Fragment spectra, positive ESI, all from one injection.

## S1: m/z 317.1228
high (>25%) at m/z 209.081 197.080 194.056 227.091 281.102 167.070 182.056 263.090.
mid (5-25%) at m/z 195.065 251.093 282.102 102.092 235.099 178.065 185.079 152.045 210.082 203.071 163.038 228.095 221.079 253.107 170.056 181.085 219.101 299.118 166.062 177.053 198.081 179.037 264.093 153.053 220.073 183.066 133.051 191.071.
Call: Composition C14H21O8+; not identified further. May be an in-source fragment. It comes off at 2.0 min.
Assigned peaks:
163.038 C9H7O3+
167.070 C9H11O3+
181.085 C10H13O3+
182.056 C9H10O4+•
194.056 C10H10O4+•
195.065 C10H11O4+
197.080 C10H13O4+
203.071 C12H11O3+
209.081 C11H13O4+
219.101 C13H15O3+ loss of CH6O5
227.091 C11H15O5+ loss of C3H6O3
253.107 C13H17O5+ loss of CH2O2 + H2O
281.102 C14H17O6+ loss of 2 H2O

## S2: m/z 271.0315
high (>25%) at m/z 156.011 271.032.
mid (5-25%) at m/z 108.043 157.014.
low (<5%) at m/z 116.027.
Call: sulfamethizole, C9H10N4O2S2, [M+H]+, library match (level 2). SMILES c1cc(S(=O)(=O)Nc2nnc(C)s2)ccc1N. It comes off at 2.1 min.
Assigned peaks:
108.043 C4H4N4+•
116.027 C3H6N3S+
156.011 C6H6NO2S+
271.032 C9H11N4O2S2+ precursor

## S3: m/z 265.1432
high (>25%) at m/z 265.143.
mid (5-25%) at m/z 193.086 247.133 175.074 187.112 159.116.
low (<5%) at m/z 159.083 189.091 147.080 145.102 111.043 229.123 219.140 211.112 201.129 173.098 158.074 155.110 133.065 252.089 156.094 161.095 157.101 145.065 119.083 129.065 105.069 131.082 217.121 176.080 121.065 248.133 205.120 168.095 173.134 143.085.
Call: Composition C15H21O4+; not identified further. It comes off at 2.3 min.
Assigned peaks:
105.069 C8H9+
111.043 C6H7O2+
121.065 C8H9O+
133.065 C9H9O+
143.085 C11H11+
145.065 C10H9O+
145.102 C11H13+
147.080 C10H11O+
156.094 C12H12+•
157.101 C12H13+
159.116 C12H15+
161.095 C11H13O+
187.112 C13H15O+ loss of C2H6O3
189.091 C12H13O2+ loss of C3H8O2
193.086 C11H13O3+ loss of C4H8O
211.112 C15H15O+ loss of 3 H2O
247.133 C15H19O3+ loss of H2O
265.143 C15H21O4+ precursor

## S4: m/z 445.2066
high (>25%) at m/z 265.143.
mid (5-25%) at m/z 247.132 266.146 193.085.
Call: Level 2: C21H32O10 | [M+H]+ | CC(C=CC1(O)C2(C)COC1(C)CC(OC1OC(CO)C(O)C(O)C1O)C2)=CC(=O)O Regioisomers cannot be ruled out by MS2. It comes off at 2.3 min.
Assigned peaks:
193.085 C11H13O3+
247.132 C15H19O3+
265.143 C15H21O4+

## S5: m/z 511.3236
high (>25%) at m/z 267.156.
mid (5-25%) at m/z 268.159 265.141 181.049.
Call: Composition C26H48NaO8+; not identified further. It comes off at 2.5 min.
Assigned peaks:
181.049 C9H9O4+
265.141 C13H22NaO4+
267.156 C13H24NaO4+

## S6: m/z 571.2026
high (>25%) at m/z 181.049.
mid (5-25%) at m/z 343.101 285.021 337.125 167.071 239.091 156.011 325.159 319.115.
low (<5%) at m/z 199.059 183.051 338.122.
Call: Likely formula C26H34O14 ([M+H]+, ion C26H35O14+). Likely class: Tannins. It comes off at 2.5 min.
Assigned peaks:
181.049 C9H9O4+
199.059 C9H11O5+
239.091 C12H15O5+
325.159 C24H21O+
343.101 C15H19O9+

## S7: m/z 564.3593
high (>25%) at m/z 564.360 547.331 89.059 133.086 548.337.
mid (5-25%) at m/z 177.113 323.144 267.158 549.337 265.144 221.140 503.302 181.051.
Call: [M+NH4]+ of C24H50O13: dodecaethylene glycol, OCCOCCOCCOCCOCCOCCOCCOCCOCCOCCOCCOCCO. It comes off at 2.7 min.
Structure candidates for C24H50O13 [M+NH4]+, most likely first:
0.93 dodecaethylene glycol, OCCOCCOCCOCCOCCOCCOCCOCCOCCOCCOCCOCCO
0.07 not listed
Assigned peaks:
89.059 C4H9O2+
133.086 C6H13O3+
177.113 C8H17O4+
265.144 C15H21O4+
267.158 C15H23O4+
547.331 C24H51O13+ loss of NH3
564.360 C24H54NO13+ precursor

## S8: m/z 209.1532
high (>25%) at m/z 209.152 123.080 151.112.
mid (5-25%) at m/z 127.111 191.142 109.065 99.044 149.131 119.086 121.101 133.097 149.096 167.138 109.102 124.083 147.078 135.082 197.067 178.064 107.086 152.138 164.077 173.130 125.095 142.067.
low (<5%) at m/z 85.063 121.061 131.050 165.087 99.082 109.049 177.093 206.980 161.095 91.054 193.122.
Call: Composition C13H21O2+; not identified further. It comes off at 2.8 min.
Structure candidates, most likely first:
0.10 CC(=O)C=CC12OC1(C)CCCC2(C)C as [M+H]+
0.04 hydroxy-beta-ionone, CC(=O)C=CC1=C(C)CC(O)CC1(C)C as [M+H]+
0.03 9-Epiblumenol B, CC1=CC(=O)CC(C)(C)C1(O)CCC(C)O as [M+H-H2O]+
0.83 not listed
Assigned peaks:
91.054 C7H7+
99.044 C5H7O2+
107.086 C8H11+
109.065 C7H9O+
109.102 C8H13+
119.086 C9H11+ loss of C4H10O2
121.101 C9H13+ loss of C4H8O2
123.080 C8H11O+ loss of C5H10O
125.095 C8H13O+ loss of C5H8O
127.111 C8H15O+ loss of C5H6O
149.096 C10H13O+ loss of C3H8O
149.131 C11H17+ loss of C2H4O2
151.112 C10H15O+ loss of C3H6O
161.095 C11H13O+ loss of C2H8O
191.142 C13H19O+ loss of H2O
193.122 C12H17O2+ loss of CH4
209.152 C13H21O2+ precursor

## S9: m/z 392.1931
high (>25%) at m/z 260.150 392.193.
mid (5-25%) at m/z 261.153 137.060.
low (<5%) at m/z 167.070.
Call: Likely formula C18H25N5O5 ([M+H]+, ion C18H26N5O5+). Likely class: Purine nucleosides. It comes off at 2.8 min.
Structure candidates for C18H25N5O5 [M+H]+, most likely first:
0.19 CCCCCC(O)c1cnc2c3ncn(C4OC(CO)C(O)C4O)c3ncn12 (in silico)
0.12 CCCCCC(O)C#Cc1nc(N)c2ncn(C3OC(CO)C(O)C3O)c2n1
0.69 not listed
Assigned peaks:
137.060 C8H9O2+
167.070 C9H11O3+
260.150 C13H18N5O+
392.193 C18H26N5O5+ precursor

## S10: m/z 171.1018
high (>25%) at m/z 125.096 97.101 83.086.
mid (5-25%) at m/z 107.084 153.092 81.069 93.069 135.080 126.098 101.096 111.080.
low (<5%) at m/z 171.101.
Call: Composition C9H15O3+; not identified further. It comes off at 2.9 min.
Assigned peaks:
81.069 C6H9+ loss of C3H6O3
83.086 C6H11+ loss of C3H4O3
93.069 C7H9+ loss of C2H6O3
97.101 C7H13+ loss of C2H2O3
101.096 C6H13O+ loss of C3H2O2
107.084 C8H11+ loss of CH2O2 + H2O
111.080 C7H11O+ loss of C2H4O2
125.096 C8H13O+ loss of CH2O2
135.080 C9H11O+ loss of 2 H2O
153.092 C9H13O2+ loss of H2O
171.101 C9H15O3+ precursor

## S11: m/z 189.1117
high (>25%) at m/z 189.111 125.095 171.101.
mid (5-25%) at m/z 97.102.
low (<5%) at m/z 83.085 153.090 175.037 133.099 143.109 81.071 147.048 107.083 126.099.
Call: [M+H]+ of Azelaic acid (C9H16O4); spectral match. O=C(O)CCCCCCCC(=O)O. Compound class: Lipids and lipid-like molecules > Fatty Acyls. It comes off at 2.9 min.
Assigned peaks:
83.085 C6H11+
125.095 C8H13O+ loss of CH2O2 + H2O
171.101 C9H15O3+ loss of H2O
189.111 C9H17O4+ precursor

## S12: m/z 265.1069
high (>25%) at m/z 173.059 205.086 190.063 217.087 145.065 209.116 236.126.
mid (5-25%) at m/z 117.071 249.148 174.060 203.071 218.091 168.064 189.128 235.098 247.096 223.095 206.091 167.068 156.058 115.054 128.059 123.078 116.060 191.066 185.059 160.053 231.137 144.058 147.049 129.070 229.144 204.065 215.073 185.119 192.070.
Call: Composition C14H17O5+; not identified further. It comes off at 2.9 min.
Assigned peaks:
115.054 C9H7+
129.070 C10H9+
145.065 C10H9O+
173.059 C11H9O2+ loss of C3H8O3
185.059 C12H9O2+ loss of C2H8O3
190.063 C11H10O3+•
203.071 C12H11O3+ loss of C2H6O2
205.086 C12H13O3+ loss of C2H4O2
217.087 C13H13O3+ loss of CH4O2
247.096 C14H15O4+ loss of H2O

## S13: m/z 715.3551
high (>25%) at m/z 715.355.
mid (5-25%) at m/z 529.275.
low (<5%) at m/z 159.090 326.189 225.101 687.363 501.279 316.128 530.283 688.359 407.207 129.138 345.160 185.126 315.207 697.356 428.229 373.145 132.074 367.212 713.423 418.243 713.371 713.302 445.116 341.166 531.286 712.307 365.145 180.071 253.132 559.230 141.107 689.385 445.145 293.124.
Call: Not annotated. It comes off at 3.0 min.

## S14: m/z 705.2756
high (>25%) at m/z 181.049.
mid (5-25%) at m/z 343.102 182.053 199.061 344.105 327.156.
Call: Likely formula C35H44O15 ([M+H]+, ion C35H45O15+). It comes off at 3.3 min.
Structure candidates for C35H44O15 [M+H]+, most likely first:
0.16 COc1cc(CC(CO)C(CO)Cc2ccc(OC3OC(COC(=O)c4cc(OC)c(O)c(OC)c4)C(O)C(O)C3O)c(OC)c2)ccc1O (in silico)
0.84 not listed
Assigned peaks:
181.049 C9H9O4+
199.061 C9H11O5+
343.102 C15H19O9+

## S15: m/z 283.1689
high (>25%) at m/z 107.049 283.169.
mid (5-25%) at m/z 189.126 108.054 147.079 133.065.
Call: Composition C19H23O2+; not identified further. It comes off at 3.4 min.
Structure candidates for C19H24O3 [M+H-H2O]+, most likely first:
0.10 Centrolobol, Oc1ccc(CCCCC(O)CCc2ccc(O)cc2)cc1
0.90 not listed
Assigned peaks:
107.049 C7H7O+
133.065 C9H9O+
147.079 C10H11O+
189.126 C13H17O+ loss of C6H6O
283.169 C19H23O2+ precursor

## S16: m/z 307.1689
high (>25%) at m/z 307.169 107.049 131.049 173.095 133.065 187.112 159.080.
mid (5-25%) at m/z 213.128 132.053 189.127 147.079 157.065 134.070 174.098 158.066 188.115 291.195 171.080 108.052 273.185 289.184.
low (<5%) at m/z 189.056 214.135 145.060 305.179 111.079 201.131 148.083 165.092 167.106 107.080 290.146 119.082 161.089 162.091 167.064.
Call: Composition C21H23O2+; not identified further. It comes off at 3.4 min.
Assigned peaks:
107.049 C7H7O+
131.049 C9H7O+
133.065 C9H9O+
147.079 C10H11O+
157.065 C11H9O+
159.080 C11H11O+
165.092 C10H13O2+
167.106 C10H15O2+
171.080 C12H11O+
173.095 C12H13O+
187.112 C13H15O+
189.127 C13H17O+
307.169 C21H23O2+ precursor

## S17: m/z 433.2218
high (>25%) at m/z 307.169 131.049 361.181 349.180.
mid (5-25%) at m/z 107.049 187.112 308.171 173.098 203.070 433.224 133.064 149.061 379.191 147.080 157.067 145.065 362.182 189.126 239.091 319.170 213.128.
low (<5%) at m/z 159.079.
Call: Likely formula C24H32O7 ([M+H]+, ion C24H33O7+). It comes off at 3.5 min.
Assigned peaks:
107.049 C7H7O+
131.049 C9H7O+
133.064 C9H9O+
145.065 C10H9O+
147.080 C10H11O+
187.112 C13H15O+
189.126 C13H17O+
203.070 C12H11O3+
213.128 C15H17O+
239.091 C12H15O5+
307.169 C21H23O2+
349.180 C23H25O3+ loss of CH8O4
361.181 C24H25O3+ loss of H8O4
379.191 C24H27O4+ loss of 3 H2O
433.224 C24H33O7+ precursor

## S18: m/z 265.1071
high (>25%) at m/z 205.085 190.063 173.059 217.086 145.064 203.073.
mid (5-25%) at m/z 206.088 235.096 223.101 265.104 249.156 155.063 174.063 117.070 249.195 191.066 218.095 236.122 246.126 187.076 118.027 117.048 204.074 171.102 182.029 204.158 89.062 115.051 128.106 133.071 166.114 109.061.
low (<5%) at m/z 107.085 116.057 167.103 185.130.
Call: Composition C14H17O5+; not identified further. It comes off at 3.5 min.
Assigned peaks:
107.085 C8H11+
117.070 C9H9+
145.064 C10H9O+
173.059 C11H9O2+ loss of C3H8O3
187.076 C12H11O2+ loss of C2H6O3
190.063 C11H10O3+•
205.085 C12H13O3+ loss of C2H4O2
217.086 C13H13O3+ loss of CH4O2
235.096 C13H15O4+ loss of CH2O
265.104 C14H17O5+ precursor
